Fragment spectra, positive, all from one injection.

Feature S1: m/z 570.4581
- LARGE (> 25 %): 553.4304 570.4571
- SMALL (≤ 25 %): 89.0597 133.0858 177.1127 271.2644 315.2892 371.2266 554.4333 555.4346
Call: Fragments: 553.4304 C29H61O9+, 371.2266 C16H35O9+, 271.2644 C17H35O2+, 177.1127 C8H17O4+, 133.0858 C6H13O3+, 89.0597 C4H9O2+. Likely formula C29H60O9 ([M+NH4]+, ion C29H64NO9+). Likely class: Organooxygen compounds. Confidence 0.97. tR 414 s.
Chance of each structure for C29H60O9 [M+NH4]+: CCCCCCCCCCCCCOCCOCCOCCOCCOCCOCCOCCOCCO 33%; CC(C)CCCCCCCCCCOCCOCCOCCOCCOCCOCCOCCOCCO 7%; not listed 60%

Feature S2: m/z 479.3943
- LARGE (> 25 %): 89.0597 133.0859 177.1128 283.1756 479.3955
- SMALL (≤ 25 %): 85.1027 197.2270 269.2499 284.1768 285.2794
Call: Likely formula C26H54O7 ([M+H]+, ion C26H55O7+). Likely class: Organooxygen compounds. Confidence 0.97. tR 436 s.
Chance of each structure for C26H54O7 [M+H]+: 3,6,9,12,15,18-Hexaoxadotriacontan-1-ol, CCCCCCCCCCCCCCOCCOCCOCCOCCOCCOCCO 47%; not listed 53%

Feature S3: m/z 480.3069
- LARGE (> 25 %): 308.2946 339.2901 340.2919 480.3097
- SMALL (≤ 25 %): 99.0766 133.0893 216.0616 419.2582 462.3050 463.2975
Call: lysophosphatidylethanolamine; LPE 18:1; C23H46NO7P; [M+H]+. tR 356 s.

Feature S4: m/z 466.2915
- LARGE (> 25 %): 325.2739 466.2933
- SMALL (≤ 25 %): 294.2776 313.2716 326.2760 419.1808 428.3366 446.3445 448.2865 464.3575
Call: LPE 17:1, C22H44NO7P, [M+H]+; lysophosphatidylethanolamine by its class-specific fragments. tR 340 s.

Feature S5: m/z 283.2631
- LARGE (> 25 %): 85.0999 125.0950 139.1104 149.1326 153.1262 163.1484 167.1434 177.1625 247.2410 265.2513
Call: The ion is C18H35O2+. Confidence 1.00. tR 385 s.

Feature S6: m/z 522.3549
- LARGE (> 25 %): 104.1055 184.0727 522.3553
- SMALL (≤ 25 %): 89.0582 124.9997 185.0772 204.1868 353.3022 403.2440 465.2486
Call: [M+H]+ of LPC 18:1, C26H52NO7P (rule-based lipid annotation). tR 359 s.

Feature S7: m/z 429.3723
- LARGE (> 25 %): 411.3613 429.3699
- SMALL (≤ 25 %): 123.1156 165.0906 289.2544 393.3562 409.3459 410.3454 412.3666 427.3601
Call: The ion is C29H49O2+. Confidence 0.98. tR 496 s.

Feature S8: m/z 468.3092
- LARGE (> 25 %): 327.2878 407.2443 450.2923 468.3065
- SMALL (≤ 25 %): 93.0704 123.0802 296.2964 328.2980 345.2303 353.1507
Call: lysophosphatidylethanolamine; LPE 17:0; C22H46NO7P; [M+H]+. tR 363 s.

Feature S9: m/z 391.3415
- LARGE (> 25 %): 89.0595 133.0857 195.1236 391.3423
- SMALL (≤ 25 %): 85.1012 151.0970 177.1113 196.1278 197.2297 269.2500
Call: Main product ions: 195.1236 C8H19O5+, 151.0970 C6H15O4+. Likely formula C22H46O5 ([M+H]+, ion C22H47O5+). Likely class: Organooxygen compounds. Confidence 0.97. tR 439 s.
Chance of each structure for C22H46O5 [M+H]+: 2-[2-[2-(2-tetradecoxyethoxy)ethoxy]ethoxy]ethanol, CCCCCCCCCCCCCCOCCOCCOCCOCCO 48%; not listed 52%

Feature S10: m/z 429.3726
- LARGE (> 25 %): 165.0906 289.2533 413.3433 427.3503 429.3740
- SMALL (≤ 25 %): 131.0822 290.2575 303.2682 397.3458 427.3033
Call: The ion is C29H49O2+. Confidence 0.90. tR 448 s.

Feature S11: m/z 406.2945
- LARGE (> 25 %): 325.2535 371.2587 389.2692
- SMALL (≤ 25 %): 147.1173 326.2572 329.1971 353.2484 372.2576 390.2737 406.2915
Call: Main product ions: 389.2692 C24H37O4+, 371.2587 C24H35O3+, 325.2535 C23H33O+. Likely formula C24H36O4 ([M+NH4]+, ion C24H40NO4+). Likely class: Steroids and steroid derivatives. Confidence 0.98. tR 308 s.
Chance of each structure for C24H36O4 [M+NH4]+: 3,12-Diketocholanic acid, CC(CCC(=O)O)C1CCC2C3CCC4CC(=O)CCC4(C)C3CC(=O)C12C 40%; 3,7-Diketocholanic acid, CC(CCC(=O)O)C1CCC2C3C(=O)CC4CC(=O)CCC4(C)C3CCC12C 3%; not listed 57%

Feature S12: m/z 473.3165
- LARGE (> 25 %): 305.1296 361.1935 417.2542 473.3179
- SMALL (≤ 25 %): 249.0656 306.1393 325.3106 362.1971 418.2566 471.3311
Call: Main product ions: 417.2542 C25H38O3P+, 361.1935 C21H30O3P+, 305.1296 C17H22O3P+, 249.0656 C13H14O3P+. Likely formula C29H45O3P ([M+H]+, ion C29H46O3P+). Likely class: Benzene and substituted derivatives. Confidence 0.92. tR 504 s.
Chance of each structure for C29H45O3P [M+H]+: CC(C)(C)c1ccc(OP(C)(=O)Oc2ccc(C(C)(C)C)cc2C(C)(C)C)c(C(C)(C)C)c1 25%; bis(2,4-ditert-butylphenyl) methyl phosphite, COP(Oc1ccc(C(C)(C)C)cc1C(C)(C)C)Oc1ccc(C(C)(C)C)cc1C(C)(C)C 14%; Cc1cc(C(C)(C)C)c(OP(O)Oc2ccc(C(C)(C)C)cc2C(C)(C)C)c(C(C)(C)C)c1 11%; not listed 50%

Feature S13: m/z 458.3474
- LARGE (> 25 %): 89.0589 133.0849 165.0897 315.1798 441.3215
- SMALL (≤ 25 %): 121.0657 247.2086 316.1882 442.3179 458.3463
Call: Likely formula C25H44O6 ([M+NH4]+, ion C25H48NO6+). Likely class: Benzene and substituted derivatives. Confidence 0.95. tR 386 s.
Chance of each structure for C25H44O6 [M+NH4]+: CCCCCCC(C)(C)c1ccc(OCCOCCOCCOCCOCCO)cc1 50%; CCCCCCCCCc1ccc(OCCOCCOCCOCCOCCO)cc1 6%; CCC(C)CCC(CC)c1ccc(OCCOCCOCCOCCOCCO)cc1 4%; CCCCCC(C)(CC)c1ccc(OCCOCCOCCOCCOCCO)cc1 4%; not listed 36%

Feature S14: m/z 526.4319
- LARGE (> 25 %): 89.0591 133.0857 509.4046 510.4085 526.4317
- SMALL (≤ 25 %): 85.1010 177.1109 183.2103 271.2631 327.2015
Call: Likely formula C27H56O8 ([M+NH4]+, ion C27H60NO8+). Likely class: Organooxygen compounds. Confidence 0.92. tR 416 s.
Chance of each structure for C27H56O8 [M+NH4]+: CCCCCCCCCCCCCOCCOCCOCCOCCOCCOCCOCCO 23%; CC(C)CCCCCCCCCCOCCOCCOCCOCCOCCOCCOCCO 16%; not listed 61%

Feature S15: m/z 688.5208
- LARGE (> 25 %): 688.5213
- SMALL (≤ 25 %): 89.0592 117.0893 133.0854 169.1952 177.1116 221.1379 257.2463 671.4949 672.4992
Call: Assigned ions: 671.4949 C34H71O12+, 257.2463 C16H33O2+, 221.1379 C10H21O5+, 177.1116 C8H17O4+, 133.0854 C6H13O3+, 89.0592 C4H9O2+. Likely formula C34H70O12 ([M+NH4]+, ion C34H74NO12+). Likely class: Organooxygen compounds. Confidence 0.88. tR 390 s.
Chance of each structure for C34H70O12 [M+NH4]+: CCCCCCCCCCCCOCCOCCOCCOCCOCCOCCOCCOCCOCCOCCOCCO 48%; not listed 52%

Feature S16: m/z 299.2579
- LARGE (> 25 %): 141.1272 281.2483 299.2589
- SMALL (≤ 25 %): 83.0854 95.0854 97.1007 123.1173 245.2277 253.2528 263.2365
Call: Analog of FA 18:2; mass difference +18.0106, +H2O. Ion formula C18H35O3+. The scaffold is a hypothesis. tR 397 s.

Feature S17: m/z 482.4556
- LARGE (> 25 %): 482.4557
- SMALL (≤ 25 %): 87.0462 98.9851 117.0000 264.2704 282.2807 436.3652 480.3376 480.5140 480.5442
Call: [M+H]+ of Cer 18:1;O2/12:0, C30H59NO3 (rule-based lipid annotation). tR 546 s.

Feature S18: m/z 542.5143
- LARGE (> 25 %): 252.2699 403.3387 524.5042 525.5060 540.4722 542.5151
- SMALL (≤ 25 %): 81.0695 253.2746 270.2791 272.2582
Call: Likely formula C33H67NO4 ([M+H]+, ion C33H68NO4+). Likely class: Sphingolipids. Confidence 0.99. tR 565 s.

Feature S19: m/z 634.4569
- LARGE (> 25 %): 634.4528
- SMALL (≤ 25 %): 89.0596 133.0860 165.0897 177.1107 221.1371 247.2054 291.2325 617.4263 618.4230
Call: The ion is C33H64NO10+. Confidence 0.92. tR 382 s.

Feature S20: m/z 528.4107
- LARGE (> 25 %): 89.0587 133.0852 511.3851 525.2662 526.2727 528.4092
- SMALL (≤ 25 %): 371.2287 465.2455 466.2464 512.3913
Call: Fragment formulas: 511.3851 C26H55O9+, 371.2287 C16H35O9+, 133.0852 C6H13O3+, 89.0587 C4H9O2+. Likely formula C26H54O9 ([M+NH4]+, ion C26H58NO9+). Likely class: Organooxygen compounds. Confidence 0.98. tR 352 s.
Chance of each structure for C26H54O9 [M+NH4]+: CCCCCCCCCCOCCOCCOCCOCCOCCOCCOCCOCCO 45%; CC(C)CCCCCCCOCCOCCOCCOCCOCCOCCOCCOCCO 5%; CCCCCC(CCC)COCCOCCOCCOCCOCCOCCOCCOCCO 4%; not listed 46%

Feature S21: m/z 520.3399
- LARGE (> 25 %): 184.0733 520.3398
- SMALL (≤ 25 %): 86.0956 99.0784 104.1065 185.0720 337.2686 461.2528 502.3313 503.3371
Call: Fragment formulas: 184.0733 C5H15NO4P+, 104.1065 C5H14NO+, 86.0956 C5H12N+. [M+H]+ of LPC 18:2, C26H50NO7P (rule-based lipid annotation). tR 337 s.

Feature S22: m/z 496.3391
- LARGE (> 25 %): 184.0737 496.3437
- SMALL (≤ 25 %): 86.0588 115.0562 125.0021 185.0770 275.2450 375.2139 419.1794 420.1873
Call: The ion is C24H51NO7P+. Likely class: Glycerophospholipids. Confidence 0.97. tR 342 s.

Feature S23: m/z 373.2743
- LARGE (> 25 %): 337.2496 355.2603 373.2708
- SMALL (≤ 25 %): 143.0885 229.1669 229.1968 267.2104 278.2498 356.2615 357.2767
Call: The ion is C24H37O3+. Confidence 0.99. tR 322 s.

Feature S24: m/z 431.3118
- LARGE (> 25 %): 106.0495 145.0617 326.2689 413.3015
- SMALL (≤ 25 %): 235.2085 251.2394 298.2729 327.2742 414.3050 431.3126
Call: Likely formula C22H42N2O6 ([M+H]+, ion C22H43N2O6+). Likely class: Carboxylic acids and derivatives. Confidence 0.97. tR 351 s.
Chance of each structure for C22H42N2O6 [M+H]+: N-3-hydroxy-13-methyl-hexadecanoyl glycyl-serine, CC(C)CCCCCCCCCCCC(O)CC(=O)NCC(=O)NC(CO)C(=O)O 46%; CCCCCCCCCCCCCCC(O)CC(=O)NCC(=O)NC(CO)C(=O)O (in silico) 4%; not listed 50%

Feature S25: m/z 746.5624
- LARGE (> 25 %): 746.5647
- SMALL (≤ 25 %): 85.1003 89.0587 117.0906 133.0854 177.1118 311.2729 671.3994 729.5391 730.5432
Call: Main product ions: 729.5391 C37H77O13+, 177.1118 C8H17O4+, 133.0854 C6H13O3+, 117.0906 C6H13O2+, 89.0587 C4H9O2+, 85.1003 C6H13+. Likely formula C37H76O13 ([M+NH4]+, ion C37H80NO13+). Likely class: Organooxygen compounds. Confidence 0.94. tR 411 s.
Chance of each structure for C37H76O13 [M+NH4]+: CCCCCCCCCCCCCOCCOCCOCCOCCOCCOCCOCCOCCOCCOCCOCCOCCO 34%; CC(C)CCCCCCCCCCOCCOCCOCCOCCOCCOCCOCCOCCOCCOCCOCCOCCO 6%; not listed 60%

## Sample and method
Species: Homo sapiens
Instrument: maXis
Study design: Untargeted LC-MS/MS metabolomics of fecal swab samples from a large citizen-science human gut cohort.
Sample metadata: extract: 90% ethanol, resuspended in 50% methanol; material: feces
Project: AmericanGut3K dataset
